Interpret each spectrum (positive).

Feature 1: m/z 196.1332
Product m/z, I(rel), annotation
82.0289, 13, C4H4NO+
83.0856, 6, C6H11+
113.9638, 18, 
114.0550, 100, C5H8NO2+ (C6H10 lost)
131.9744, 10, 
154.1223, 6, C9H16NO+ (C2H2O lost)
155.1067, 7, C9H15O2+ (C2H3N lost)
164.0426, 12, 
178.0861, 25, 
196.1328, 31, C11H18NO2+ (precursor)
What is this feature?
The ion is C11H18NO2+. Retention time: 7.0 min.

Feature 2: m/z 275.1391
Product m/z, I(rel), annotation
91.0542, 4, C7H7+
93.0699, 10, C7H9+
108.0808, 27, C7H10N+
136.0757, 89, C8H10NO+
140.0705, 4, C7H10NO2+
152.0706, 49, C8H10NO2+
247.1444, 11, C14H19N2O2+ (CO lost)
257.1284, 5, C15H17N2O2+ (H2O lost)
258.1126, 9, C15H16NO3+ (NH3 lost)
275.1395, 100, C15H19N2O3+ (precursor)
Annotation?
Likely formula C15H18N2O3 ([M+H]+, ion C15H19N2O3+). Retention time: 7.1 min.

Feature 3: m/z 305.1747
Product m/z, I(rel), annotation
145.1012, 24, C11H13+
151.0755, 16, C9H11O2+
159.1168, 14, C12H15+
227.1431, 14, C16H19O+ (C2H6O3 lost)
229.1223, 27, C15H17O2+ (C3H8O2 lost)
245.1165, 15, C15H17O3+ (C3H8O lost)
245.1544, 14, C16H21O2+ (C2H4O2 lost)
259.1689, 19, C17H23O2+ (CH2O2 lost)
287.1642, 42, C18H23O3+ (H2O lost)
305.1729, 100, C18H25O4+ (precursor)
Best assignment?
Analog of parthenolide (C=C1C(=O)OC2C1CCC(C)=CCCC1(C)OC21); mass difference +56.0262, +C3H4O. Formula C18H24O4, [M+H]+. The link is tentative. Retention time: 7.2 min.

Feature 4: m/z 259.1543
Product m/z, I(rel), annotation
93.0700, 10, C7H9+
121.1012, 50, C9H13+
135.1168, 17, C10H15+
139.1118, 26, C9H15O+
145.1013, 15, C11H13+
163.1119, 33, C11H15O+ (C2H8O4 lost)
181.1224, 11, C11H17O2+ (C2H6O3 lost)
185.1175, 13, C10H17O3+ (C3H6O2 lost)
227.1280, 29, C12H19O4+ (CH4O lost)
245.1386, 100, C12H21O5+ (CH2 lost)
What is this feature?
Likely formula C13H22O5 ([M+H]+, ion C13H23O5+). Retention time: 7.2 min.

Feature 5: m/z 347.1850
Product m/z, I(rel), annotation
95.0858, 8, C7H11+
171.1171, 10, C13H15+
283.1692, 14, C19H23O2+ (CH2O2 + H2O lost)
287.1642, 8, C18H23O3+ (C2H4O2 lost)
301.1437, 9, C18H21O4+ (C2H6O lost)
301.1804, 15, C19H25O3+ (CH2O2 lost)
311.1638, 11, C20H23O3+ (2 H2O lost)
329.1375, 8, 
329.1743, 29, C20H25O4+ (H2O lost)
347.1837, 100, C20H27O5+ (precursor)
Identity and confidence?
The ion is C20H27O5+. Retention time: 7.2 min.

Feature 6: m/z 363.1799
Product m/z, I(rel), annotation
119.0861, 7, C9H11+
257.1528, 7, 
271.1696, 10, C18H23O2+ (C2H4O4 lost)
281.1535, 9, C19H21O2+ (CH6O4 lost)
285.1489, 7, C18H21O3+ (C2H6O3 lost)
299.1647, 19, C19H23O3+ (CH2O2 + H2O lost)
317.1749, 15, C19H25O4+ (CH2O2 lost)
327.1596, 12, C20H23O4+ (2 H2O lost)
345.1694, 26, C20H25O5+ (H2O lost)
363.1800, 100, C20H27O6+ (precursor)
Which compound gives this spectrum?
Likely formula C20H26O6 ([M+H]+, ion C20H27O6+). Retention time: 7.2 min.

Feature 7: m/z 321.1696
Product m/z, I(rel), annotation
107.0855, 13, C8H11+
159.1170, 10, C12H15+
215.1429, 10, C15H19O+
233.1535, 10, C15H21O2+ (C3H4O3 lost)
257.1539, 18, C17H21O2+ (CH2O2 + H2O lost)
261.1478, 12, C16H21O3+ (C2H4O2 lost)
275.1642, 25, C17H23O3+ (CH2O2 lost)
285.1488, 13, C18H21O3+ (2 H2O lost)
303.1588, 36, C18H23O4+ (H2O lost)
321.1682, 100, C18H25O5+ (precursor)
Best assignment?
The ion is C18H25O5+. Retention time: 7.2 min.

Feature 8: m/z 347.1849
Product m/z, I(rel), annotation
107.0854, 8, C8H11+
255.1389, 8, C17H19O2+ (C3H8O3 lost)
269.1540, 8, C18H21O2+ (C2H6O3 lost)
283.1689, 12, C19H23O2+ (CH2O2 + H2O lost)
287.1639, 9, C18H23O3+ (C2H4O2 lost)
301.1793, 11, C19H25O3+ (CH2O2 lost)
311.1639, 11, C20H23O3+ (2 H2O lost)
329.1371, 10, 
329.1746, 23, C20H25O4+ (H2O lost)
347.1836, 100, C20H27O5+ (precursor)
What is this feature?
The ion is C20H27O5+. Retention time: 7.3 min.

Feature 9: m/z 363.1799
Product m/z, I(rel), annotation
107.0857, 8, C8H11+
171.1167, 9, C13H15+
271.1693, 8, C18H23O2+ (C2H4O4 lost)
281.1539, 9, C19H21O2+ (CH6O4 lost)
299.1642, 19, C19H23O3+ (CH2O2 + H2O lost)
303.1579, 8, 
317.1746, 17, C19H25O4+ (CH2O2 lost)
327.1588, 13, C20H23O4+ (2 H2O lost)
345.1694, 26, C20H25O5+ (H2O lost)
363.1792, 100, C20H27O6+ (precursor)
Annotation?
Likely formula C20H26O6 ([M+H]+, ion C20H27O6+). Retention time: 7.3 min.

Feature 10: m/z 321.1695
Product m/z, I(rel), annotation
121.1010, 12, C9H13+
147.1169, 12, C11H15+
159.1172, 13, C12H15+
233.1176, 24, C14H17O3+ (C4H8O2 lost)
243.1386, 12, C16H19O2+ (C2H6O3 lost)
257.1536, 22, C17H21O2+ (CH2O2 + H2O lost)
275.1639, 18, C17H23O3+ (CH2O2 lost)
285.1484, 15, C18H21O3+ (2 H2O lost)
303.1588, 31, C18H23O4+ (H2O lost)
321.1680, 100, C18H25O5+ (precursor)
What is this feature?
The ion is C18H25O5+. Retention time: 7.4 min.

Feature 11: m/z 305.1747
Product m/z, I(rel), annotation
107.0856, 14, C8H11+
159.1171, 14, C12H15+
201.1277, 15, C14H17O+
227.1432, 17, C16H19O+ (C2H6O3 lost)
241.1592, 15, C17H21O+ (CH2O2 + H2O lost)
245.1533, 27, C16H21O2+ (C2H4O2 lost)
259.1696, 22, C17H23O2+ (CH2O2 lost)
269.1538, 16, C18H21O2+ (2 H2O lost)
287.1642, 59, C18H23O3+ (H2O lost)
305.1735, 100, C18H25O4+ (precursor)
Which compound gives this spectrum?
The ion is C18H25O4+. Retention time: 7.4 min.

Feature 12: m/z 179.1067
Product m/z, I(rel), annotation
91.0543, 3, C7H7+ (C4H8O2 lost)
93.0700, 4, C7H9+ (C4H6O2 lost)
105.0700, 9, C8H9+ (C3H6O2 lost)
107.0856, 8, C8H11+ (C3H4O2 lost)
119.0856, 5, C9H11+ (C2H4O2 lost)
133.1012, 40, C10H13+ (CH2O2 lost)
151.0755, 6, C9H11O2+ (C2H4 lost)
151.1118, 3, C10H15O+ (CO lost)
161.0962, 20, C11H13O+ (H2O lost)
179.1067, 100, C11H15O2+ (precursor)
What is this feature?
The ion is C11H15O2+. Retention time: 7.4 min.

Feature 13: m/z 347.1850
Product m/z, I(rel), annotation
119.0857, 6, C9H11+
133.1011, 6, C10H13+
145.1016, 6, C11H13+
255.1388, 6, C17H19O2+ (C3H8O3 lost)
283.1695, 11, C19H23O2+ (CH2O2 + H2O lost)
301.1804, 10, C19H25O3+ (CH2O2 lost)
311.1642, 8, C20H23O3+ (2 H2O lost)
329.1372, 6, 
329.1750, 19, C20H25O4+ (H2O lost)
347.1837, 100, C20H27O5+ (precursor)
Identity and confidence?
The ion is C20H27O5+. Retention time: 7.5 min.

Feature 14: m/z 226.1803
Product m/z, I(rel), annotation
84.9599, 6, 
95.0858, 4, C7H11+
107.0855, 4, C8H11+
150.0997, 4, 
162.0076, 8, 
179.1068, 4, 
180.1748, 14, C12H22N+ (CH2O2 lost)
208.1395, 4, 
208.1698, 46, C13H22NO+ (H2O lost)
226.1804, 100, C13H24NO2+ (precursor)
What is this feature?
Likely formula C13H23NO2 ([M+H]+, ion C13H24NO2+). Retention time: 7.5 min.

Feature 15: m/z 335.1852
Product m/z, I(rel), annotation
97.0651, 14, C6H9O+
107.0854, 15, C8H11+
109.0649, 17, C7H9O+
119.0856, 15, C9H11+
159.1170, 15, C12H15+
271.1696, 26, C18H23O2+ (CH2O2 + H2O lost)
289.1801, 17, C18H25O3+ (CH2O2 lost)
299.1646, 23, C19H23O3+ (2 H2O lost)
317.1749, 36, C19H25O4+ (H2O lost)
335.1838, 100, C19H27O5+ (precursor)
Annotation?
The ion is C19H27O5+. Retention time: 7.5 min.

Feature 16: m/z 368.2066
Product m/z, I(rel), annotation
259.1692, 19, C17H23O2+
273.1493, 23, C17H21O3+ (C2H9NO3 lost)
287.1647, 39, C18H23O3+ (CH7NO3 lost)
305.1744, 40, C18H25O4+ (CH5NO2 lost)
309.1691, 23, C17H25O5+ (C2H5NO lost)
315.1593, 29, C19H23O4+ (2 H2O + NH3 lost)
319.1543, 19, C18H23O5+ (CH7NO lost)
327.1566, 27, 
333.1696, 83, C19H25O5+ (H2O + NH3 lost)
351.1805, 100, C19H27O6+ (NH3 lost)
What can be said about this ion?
Likely formula C19H26O6 ([M+NH4]+, ion C19H30NO6+). Retention time: 7.6 min.

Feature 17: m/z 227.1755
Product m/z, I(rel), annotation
83.0857, 5, C6H11+
90.9766, 7, 
100.1121, 100, C6H14N+
107.0856, 4, 
109.0649, 4, 
121.1011, 5, C9H13+
123.0805, 7, 
149.0964, 7, C10H13O+ (C2H10N2O lost)
209.1655, 30, C12H21N2O+ (H2O lost)
227.1757, 47, C12H23N2O2+ (precursor)
What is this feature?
The ion is C12H23N2O2+. Retention time: 7.6 min.

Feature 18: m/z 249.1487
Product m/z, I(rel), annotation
83.0857, 9, C6H11+
95.0492, 100, C6H7O+
107.0856, 9, C8H11+
109.1012, 9, C8H13+
111.0805, 13, C7H11O+
153.0911, 9, C9H13O2+ (C6H8O lost)
189.1274, 11, C13H17O+ (C2H4O2 lost)
203.1433, 9, C14H19O+ (CH2O2 lost)
207.1382, 14, C13H19O2+ (C2H2O lost)
231.1381, 11, C15H19O2+ (H2O lost)
What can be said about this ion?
The ion is C15H21O3+. Retention time: 7.6 min.

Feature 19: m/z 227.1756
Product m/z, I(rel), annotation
83.0857, 5, C6H11+
90.9767, 8, 
100.1121, 100, C6H14N+
109.0648, 4, C7H9O+
121.1012, 5, C9H13+
123.0804, 6, 
125.0962, 4, C8H13O+
209.0599, 9, 
209.1655, 28, C12H21N2O+ (H2O lost)
227.1757, 43, C12H23N2O2+ (precursor)
Identity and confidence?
The ion is C12H23N2O2+. Retention time: 7.7 min.

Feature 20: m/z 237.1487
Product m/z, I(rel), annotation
105.0336, 100, C7H5O+
121.1014, 11, C9H13+
159.1169, 11, C12H15+ (C2H6O3 lost)
163.0754, 76, C10H11O2+ (C4H10O lost)
177.1275, 16, C12H17O+ (C2H4O2 lost)
179.1068, 13, C11H15O2+ (C3H6O lost)
191.1068, 46, C12H15O2+ (C2H6O lost)
191.1431, 11, C13H19O+ (CH2O2 lost)
219.1380, 22, C14H19O2+ (H2O lost)
237.1481, 61, C14H21O3+ (precursor)
Annotation?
The ion is C14H21O3+. Retention time: 7.8 min.

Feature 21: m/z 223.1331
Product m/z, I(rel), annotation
95.0855, 69, C7H11+
97.0285, 83, C5H5O2+
107.0855, 78, C8H11+
121.1013, 78, C9H13+
135.1167, 72, C10H15+ (C3H4O3 lost)
163.1118, 90, C11H15O+ (C2H4O2 lost)
177.1275, 70, C12H17O+ (CH2O2 lost)
181.1224, 100, C11H17O2+ (C2H2O lost)
205.1223, 65, C13H17O2+ (H2O lost)
223.1329, 100, C13H19O3+ (precursor)
Which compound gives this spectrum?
The ion is C13H19O3+. Retention time: 7.8 min.

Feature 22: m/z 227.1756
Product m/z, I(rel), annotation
83.0857, 5, C6H11+
90.9767, 10, 
100.1121, 100, C6H14N+
107.0856, 4, C8H11+
109.0649, 4, C7H9O+
121.1011, 4, C9H13+
123.0805, 6, 
133.1012, 5, C10H13+ (C2H10N2O2 lost)
209.1654, 32, C12H21N2O+ (H2O lost)
227.1757, 47, C12H23N2O2+ (precursor)
What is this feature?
The ion is C12H23N2O2+. Retention time: 7.8 min.

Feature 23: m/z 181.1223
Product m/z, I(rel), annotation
93.0699, 4, C7H9+ (C4H8O2 lost)
95.0855, 5, C7H11+ (C4H6O2 lost)
107.0856, 10, C8H11+ (C3H6O2 lost)
121.1012, 7, C9H13+ (C2H4O2 lost)
123.0804, 6, 
135.1168, 21, C10H15+ (CH2O2 lost)
139.0753, 4, C8H11O2+ (C3H6 lost)
145.1012, 5, C11H13+ (2 H2O lost)
163.1118, 18, C11H15O+ (H2O lost)
181.1223, 100, C11H17O2+ (precursor)
Annotation?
[M+H]+, C11H16O2, C1(C)(C)CCCC2(C)OC(=O)C=C12, Dihydroactinidiolide [level 2] May be an in-source fragment of scan 21. Retention time: 7.8 min.

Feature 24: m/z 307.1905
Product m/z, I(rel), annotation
95.0856, 16, C7H11+
107.0858, 17, C8H11+
109.0650, 14, C7H9O+
109.1012, 16, C8H13+
111.0442, 17, C6H7O2+
123.0804, 14, 
151.0753, 13, C9H11O2+
271.1694, 21, C18H23O2+ (2 H2O lost)
289.1797, 51, C18H25O3+ (H2O lost)
307.1895, 100, C18H27O4+ (precursor)
Which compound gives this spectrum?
The ion is C18H27O4+. Retention time: 7.9 min.

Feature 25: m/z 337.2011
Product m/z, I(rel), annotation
97.0285, 25, C5H5O2+
123.0805, 11, 
151.0753, 29, C9H11O2+
175.1121, 8, C12H15O+
189.1273, 14, C13H17O+
207.1380, 13, C13H19O2+
235.1330, 87, C14H19O3+
305.1747, 9, C18H25O4+ (CH4O lost)
319.1902, 12, C19H27O4+ (H2O lost)
337.2006, 100, C19H29O5+ (precursor)
Annotation?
The ion is C19H29O5+. Retention time: 7.9 min.

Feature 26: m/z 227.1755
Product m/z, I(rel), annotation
83.0857, 5, C6H11+
90.9767, 11, 
100.1121, 100, C6H14N+
107.0856, 3, 
109.0648, 3, 
121.1011, 3, 
123.0805, 5, 
149.0963, 3, 
209.1655, 31, C12H21N2O+ (H2O lost)
227.1756, 46, C12H23N2O2+ (precursor)
What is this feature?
The ion is C12H23N2O2+. Retention time: 7.9 min.

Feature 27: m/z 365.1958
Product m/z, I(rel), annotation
93.0698, 9, C7H9+
109.1014, 8, C8H13+
135.0804, 9, C9H11O+
145.1013, 9, C11H13+
283.1686, 10, C19H23O2+ (CH6O4 lost)
301.1804, 12, C19H25O3+ (CH2O2 + H2O lost)
319.1916, 13, C19H27O4+ (CH2O2 lost)
329.1746, 12, C20H25O4+ (2 H2O lost)
347.1855, 18, C20H27O5+ (H2O lost)
365.1947, 100, C20H29O6+ (precursor)
What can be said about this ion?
Likely formula C20H28O6 ([M+H]+, ion C20H29O6+). Retention time: 7.9 min.

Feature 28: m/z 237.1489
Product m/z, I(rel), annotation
97.0649, 52, C6H9O+
105.0336, 57, C7H5O+
115.0754, 100, C6H11O2+
163.0754, 47, C10H11O2+ (C4H10O lost)
173.1328, 22, C13H17+ (CH2O2 + H2O lost)
177.0908, 28, C11H13O2+ (C3H8O lost)
179.1067, 27, C11H15O2+ (C3H6O lost)
191.1430, 71, C13H19O+ (CH2O2 lost)
219.1381, 77, C14H19O2+ (H2O lost)
237.1476, 66, C14H21O3+ (precursor)
What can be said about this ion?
Likely formula C14H20O3 ([M+H]+, ion C14H21O3+). Retention time: 8.0 min.

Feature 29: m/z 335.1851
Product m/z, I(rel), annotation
97.0284, 19, C5H5O2+
123.0804, 13, 
157.1012, 12, C12H13+
233.1172, 28, C14H17O3+
271.1693, 20, C18H23O2+ (CH2O2 + H2O lost)
289.1798, 12, C18H25O3+ (CH2O2 lost)
294.2051, 15, 
299.1645, 16, C19H23O3+ (2 H2O lost)
317.1747, 40, C19H25O4+ (H2O lost)
335.1839, 100, C19H27O5+ (precursor)
Identity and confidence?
The ion is C19H27O5+. Retention time: 8.0 min.

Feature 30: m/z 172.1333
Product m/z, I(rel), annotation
81.0701, 5, C6H9+ (C3H9NO2 lost)
83.0857, 5, C6H11+ (C3H7NO2 lost)
91.0543, 3, 
95.0856, 7, C7H11+ (C2H7NO2 lost)
109.1013, 100, C8H13+ (CH5NO2 lost)
111.0804, 4, C7H11O+ (C2H7NO lost)
119.0856, 8, C9H11+ (2 H2O + NH3 lost)
137.0962, 6, C9H13O+ (H2O + NH3 lost)
155.1067, 11, C9H15O2+ (NH3 lost)
172.1332, 3, C9H18NO2+ (precursor)
What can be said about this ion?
Likely formula C9H14O2 ([M+NH4]+, ion C9H18NO2+). Retention time: 8.0 min.

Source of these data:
Source given for the study: environmental samples
Acquired on: Q Exactive
Study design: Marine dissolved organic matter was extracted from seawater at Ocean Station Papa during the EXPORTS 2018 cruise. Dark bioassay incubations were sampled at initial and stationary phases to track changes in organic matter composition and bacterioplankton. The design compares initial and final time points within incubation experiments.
Setting: dark incubation experiment
Material: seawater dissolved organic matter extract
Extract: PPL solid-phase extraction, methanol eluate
Time: initial
Dataset: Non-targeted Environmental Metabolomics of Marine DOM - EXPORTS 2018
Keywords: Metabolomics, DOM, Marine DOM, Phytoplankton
